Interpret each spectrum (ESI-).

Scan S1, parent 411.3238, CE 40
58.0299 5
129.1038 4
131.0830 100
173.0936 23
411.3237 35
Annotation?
Peaks explained: 173.0936 C7H13N2O3-, 131.0830 C5H11N2O2-, 129.1038 C6H13N2O-, 58.0299 C2H4NO-. Ion C23H43N2O4-, likely [M-H]- of C23H44N2O4; structure open. Likely class: Carboxylic acids and derivatives. tR 14.3 min.

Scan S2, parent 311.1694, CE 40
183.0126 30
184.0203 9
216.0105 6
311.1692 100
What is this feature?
Ion C17H27O3S-, likely [M-H]- of C17H28O3S; structure open. Likely class: Benzene and substituted derivatives. tR 14.2 min.
Candidates for C17H28O3S [M-H]-, with the chance of each: 4-undecan-3-ylbenzenesulfonic acid, CCCCCCCCC(CC)c1ccc(S(=O)(=O)O)cc1: 0.13; 4-undecan-6-ylbenzenesulfonic acid, CCCCCC(CCCCC)c1ccc(S(=O)(=O)O)cc1: 0.11; C11-LAS, CCCCCCC(CCCC)c1ccc(S(=O)(=O)O)cc1: 0.07; 4-undecan-2-ylbenzenesulfonic acid, CCCCCCCCCC(C)c1ccc(S(=O)(=O)O)cc1: 0.07; none of these: 0.62

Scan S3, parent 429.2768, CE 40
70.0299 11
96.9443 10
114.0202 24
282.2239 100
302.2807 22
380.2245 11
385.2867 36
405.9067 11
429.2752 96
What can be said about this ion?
Fragments: 385.2867 C24H37N2O2-, 282.2239 C20H28N-, 114.0202 C4H4NO3-, 70.0299 C3H4NO-. Tentative composition C25H37N2O4-. tR 13.9 min.
Candidates for C25H38N2O4 [M-H]-, with the chance of each: CC(NC(=O)CON=C1C=C2CCC3C(CCC4(C)C(C)CCC34)C2(C)CC1)C(=O)O (in silico): 0.15; none of these: 0.85

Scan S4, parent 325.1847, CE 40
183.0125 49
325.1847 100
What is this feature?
The ion is C18H29O3S-. Likely class: Benzene and substituted derivatives. tR 14.4 min.

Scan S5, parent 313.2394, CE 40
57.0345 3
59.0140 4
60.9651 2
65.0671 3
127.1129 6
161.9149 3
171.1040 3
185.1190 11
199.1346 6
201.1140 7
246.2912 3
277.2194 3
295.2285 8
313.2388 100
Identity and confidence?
Ion C18H33O4-, likely [M-H]- of C18H34O4; structure open. tR 12.9 min.

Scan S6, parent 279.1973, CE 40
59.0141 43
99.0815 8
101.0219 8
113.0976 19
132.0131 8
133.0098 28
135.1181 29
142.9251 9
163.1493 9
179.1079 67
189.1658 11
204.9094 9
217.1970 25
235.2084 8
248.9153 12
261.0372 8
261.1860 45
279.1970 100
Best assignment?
Neutral losses: H2O (water) to 261.1860. Marker ions: 59.0141 acetate or sugar cross-ring ion. C17H28O3, [M-H]-: FA 17:3;O or an isomer (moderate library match). The places of the oxygens and of any double bond are not determined. Class: fatty acid. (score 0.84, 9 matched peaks). tR 12.8 min.

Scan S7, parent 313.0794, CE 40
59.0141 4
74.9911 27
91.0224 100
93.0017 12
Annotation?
Fragments: 93.0017 C2H5O2S-, 91.0224 C3H7OS-, 74.9911 C2H3OS-. Formula only (level 4): C11H22O6S2, [M-H]-. tR 13.1 min.

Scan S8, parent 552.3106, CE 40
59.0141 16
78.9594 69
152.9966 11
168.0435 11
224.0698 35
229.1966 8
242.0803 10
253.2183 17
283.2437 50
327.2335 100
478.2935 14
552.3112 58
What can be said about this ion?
Peaks explained: 327.2335 C22H31O2-, 78.9594 O3P-. The ion is C29H47NO7P-. Likely class: Glycerophospholipids. tR 14.5 min.

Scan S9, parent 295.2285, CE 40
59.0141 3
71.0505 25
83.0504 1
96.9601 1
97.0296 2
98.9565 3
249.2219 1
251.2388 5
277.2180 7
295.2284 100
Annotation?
Fragments: 277.2180 C18H29O2-, 251.2388 C17H31O-, 71.0505 C4H7O-, 59.0141 C2H3O2-. The ion is C18H31O3-. Likely class: Fatty Acyls. tR 14.3 min.

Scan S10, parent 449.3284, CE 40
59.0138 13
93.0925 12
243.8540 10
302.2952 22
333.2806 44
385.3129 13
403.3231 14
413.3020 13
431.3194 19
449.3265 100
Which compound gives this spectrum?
Fragment formulas: 403.3231 C26H43O3-, 385.3129 C26H41O2-, 333.2806 C22H37O2-, 59.0138 C2H3O2-. The ion is C27H45O5-. tR 14.5 min.

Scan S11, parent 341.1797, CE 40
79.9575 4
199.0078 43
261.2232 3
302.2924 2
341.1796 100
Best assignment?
Fragment formulas: 261.2232 C18H29O-, 199.0078 C8H7O4S-. The ion is C18H29O4S-. tR 14.4 min.

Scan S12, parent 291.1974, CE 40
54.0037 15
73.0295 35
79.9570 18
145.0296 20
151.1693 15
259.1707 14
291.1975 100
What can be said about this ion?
Assigned ions: 259.1707 C17H23O2-, 145.0296 C9H5O2-, 73.0295 C3H5O2-. The ion is C18H27O3-. tR 13.8 min.

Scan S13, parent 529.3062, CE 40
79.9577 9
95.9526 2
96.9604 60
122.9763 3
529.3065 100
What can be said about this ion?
Fragments: 122.9763 C2H3O4S-, 96.9604 HO4S-. Ion C24H49O10S-, likely [M-H]- of C24H50O10S; structure open. Likely class: Organic sulfuric acids and derivatives. tR 14.3 min.
Candidates for C24H50O10S [M-H]-, with the chance of each: CCCCCCCCCCCCOCCOCCOCCOCCOCCOCCOS(=O)(=O)O: 0.48; none of these: 0.52

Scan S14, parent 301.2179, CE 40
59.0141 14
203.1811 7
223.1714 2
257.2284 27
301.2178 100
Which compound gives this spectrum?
Main product ions: 257.2284 C19H29-, 59.0141 C2H3O2-. FA 20:5, C20H30O2, [M-H]- (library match). The chain is known only by its carbons and double bonds. Compound class: fatty acid. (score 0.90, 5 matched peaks). tR 14.4 min.

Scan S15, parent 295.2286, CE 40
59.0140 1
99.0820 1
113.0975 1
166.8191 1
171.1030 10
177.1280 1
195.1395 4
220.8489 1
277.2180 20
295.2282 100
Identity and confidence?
Main product ions: 277.2180 C18H29O2-, 195.1395 C12H19O2-, 171.1030 C9H15O3-, 113.0975 C7H13O-. The ion is C18H31O3-. Likely class: Fatty Acyls. tR 13.5 min.

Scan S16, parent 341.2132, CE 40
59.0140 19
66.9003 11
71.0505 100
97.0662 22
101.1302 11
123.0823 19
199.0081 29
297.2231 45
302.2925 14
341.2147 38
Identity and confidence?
Main product ions: 297.2231 C21H29O-, 123.0823 C8H11O-, 97.0662 C6H9O-, 71.0505 C4H7O-, 59.0140 C2H3O2-. Ion C22H29O3-, likely [M-H]- of C22H30O3; structure open. tR 13.4 min.

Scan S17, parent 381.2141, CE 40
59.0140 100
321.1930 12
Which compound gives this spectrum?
Level 4: C17H33O9-. tR 14.2 min.

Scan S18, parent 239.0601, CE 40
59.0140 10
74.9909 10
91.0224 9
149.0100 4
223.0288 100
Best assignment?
Fragments: 223.0288 C7H11O6S-, 74.9909 C2H3OS-. Best formula C8H16O6S as [M-H]-; not identified further. tR 14.2 min.

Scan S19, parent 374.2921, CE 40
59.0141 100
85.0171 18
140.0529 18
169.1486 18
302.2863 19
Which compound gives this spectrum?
The ion is C20H40NO5-. tR 13.3 min.

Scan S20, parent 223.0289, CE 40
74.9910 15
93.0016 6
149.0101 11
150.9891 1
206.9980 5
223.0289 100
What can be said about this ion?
Fragments: 149.0101 C4H5O6-, 93.0016 C2H5O2S-, 74.9910 C2H3OS-. Level 4: C7H11O6S-. Possibly an in-source product of S18. tR 14.2 min.

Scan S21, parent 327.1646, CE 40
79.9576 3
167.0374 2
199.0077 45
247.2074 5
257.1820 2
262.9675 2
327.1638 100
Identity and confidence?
Main product ions: 247.2074 C17H27O-, 199.0077 C8H7O4S-. Ion C17H27O4S-, likely [M-H]- of C17H28O4S; structure open. tR 14.1 min.

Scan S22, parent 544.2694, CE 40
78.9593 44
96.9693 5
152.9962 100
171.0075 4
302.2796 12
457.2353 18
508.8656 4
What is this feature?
Lipid LPS 20:4 (C26H44NO9P, [M-H]-); chains and positions are not fixed. tR 14.4 min.

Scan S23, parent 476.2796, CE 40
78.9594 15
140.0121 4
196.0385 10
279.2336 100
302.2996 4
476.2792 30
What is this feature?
Assigned ions: 279.2336 C18H31O2-, 196.0385 C5H11NO5P-, 140.0121 C2H7NO4P-, 78.9594 O3P-. Level 3: LPE 18:2 | C23H44NO7P | [M-H]-. Double-bond position and branching are not determined. tR 14.5 min.

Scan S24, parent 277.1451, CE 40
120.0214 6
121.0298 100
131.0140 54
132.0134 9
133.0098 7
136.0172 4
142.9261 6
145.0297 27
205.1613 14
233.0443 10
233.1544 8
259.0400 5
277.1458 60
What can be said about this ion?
Peaks explained: 205.1613 C14H21O-, 145.0297 C9H5O2-, 121.0298 C7H5O2-. Ion C16H21O4-, likely [M-H]- of C16H22O4; structure open. Likely class: Benzene and substituted derivatives. tR 13.0 min.
Candidates for C16H22O4 [M-H]-, with the chance of each: Mono(2-ethylhexyl) terephthalate, CCCCC(CC)COC(=O)c1ccc(C(=O)O)cc1: 0.29; 3-(2-ethylhexoxycarbonyl)benzoic acid, CCCCC(CC)COC(=O)c1cccc(C(=O)O)c1: 0.05; 4-octoxycarbonylbenzoic acid, CCCCCCCCOC(=O)c1ccc(C(=O)O)cc1: 0.04; none of these: 0.62

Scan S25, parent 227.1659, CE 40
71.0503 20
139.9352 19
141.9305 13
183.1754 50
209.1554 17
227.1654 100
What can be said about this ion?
The ion is C13H23O3-. tR 12.9 min.
Candidates for C13H24O3 [M-H]-, with the chance of each: 12-keto tridecanoic acid, CC(=O)CCCCCCCCCCC(=O)O: 0.24; 11-oxotridecanoic acid, CCC(=O)CCCCCCCCCC(=O)O: 0.11; Tridecanoic acid, 13-oxo-, O=CCCCCCCCCCCCC(=O)O: 0.09; 4-oxotridecanoic acid, CCCCCCCCCC(=O)CCC(=O)O: 0.08; none of these: 0.48

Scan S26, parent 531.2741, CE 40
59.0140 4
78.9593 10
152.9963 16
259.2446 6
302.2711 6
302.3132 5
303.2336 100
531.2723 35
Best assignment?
Peaks explained: 303.2336 C20H31O2-, 152.9963 C3H6O5P-, 78.9593 O3P-. Lipid: LPG 20:4 (C26H45O9P, [M-H]-). tR 14.4 min.

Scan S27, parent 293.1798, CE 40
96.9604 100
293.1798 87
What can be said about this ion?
Ion C14H29O4S-, likely [M-H]- of C14H30O4S; structure open. Likely class: Organic sulfuric acids and derivatives. tR 14.4 min.
Candidates for C14H30O4S [M-H]-, with the chance of each: Myristyl sulfate, CCCCCCCCCCCCCCOS(=O)(=O)O: 0.30; sodium-tetradecyl-sulfate, CCCCC(CC)CCC(CC(C)C)OS(=O)(=O)O: 0.14; none of these: 0.56

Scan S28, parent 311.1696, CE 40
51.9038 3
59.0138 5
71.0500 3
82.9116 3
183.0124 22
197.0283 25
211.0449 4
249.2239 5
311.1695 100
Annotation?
Main product ions: 211.0449 C10H11O3S-, 197.0283 C9H9O3S-, 183.0124 C8H7O3S-, 59.0138 C2H3O2-. Ion C17H27O3S-, likely [M-H]- of C17H28O3S; structure open. Likely class: Benzene and substituted derivatives. tR 13.8 min.
Candidates for C17H28O3S [M-H]-, with the chance of each: 4-undecan-3-ylbenzenesulfonic acid, CCCCCCCCC(CC)c1ccc(S(=O)(=O)O)cc1: 0.05; 4-undecan-4-ylbenzenesulfonic acid, CCCCCCCC(CCC)c1ccc(S(=O)(=O)O)cc1 (in silico): 0.04; C11-LAS, CCCCCCC(CCCC)c1ccc(S(=O)(=O)O)cc1: 0.03; none of these: 0.88

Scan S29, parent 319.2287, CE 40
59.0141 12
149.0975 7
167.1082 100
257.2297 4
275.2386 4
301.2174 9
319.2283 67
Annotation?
Fragments: 301.2174 C20H29O2-, 167.1082 C10H15O2-, 149.0975 C10H13O-, 59.0141 C2H3O2-. Ion C20H31O3-, likely [M-H]- of C20H32O3; structure open. tR 13.6 min.

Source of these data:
Acquired on: Thermo Q Exactive HF hybrid Orbitrap
Study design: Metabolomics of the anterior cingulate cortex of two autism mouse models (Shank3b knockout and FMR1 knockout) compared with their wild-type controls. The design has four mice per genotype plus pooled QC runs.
This injection: run type: pooled QC; material: Brain cortex; chromatography: Reversed phase; Thermo Hypersil GOLD aQ (100 x 2.1mm,1.9um)
Title: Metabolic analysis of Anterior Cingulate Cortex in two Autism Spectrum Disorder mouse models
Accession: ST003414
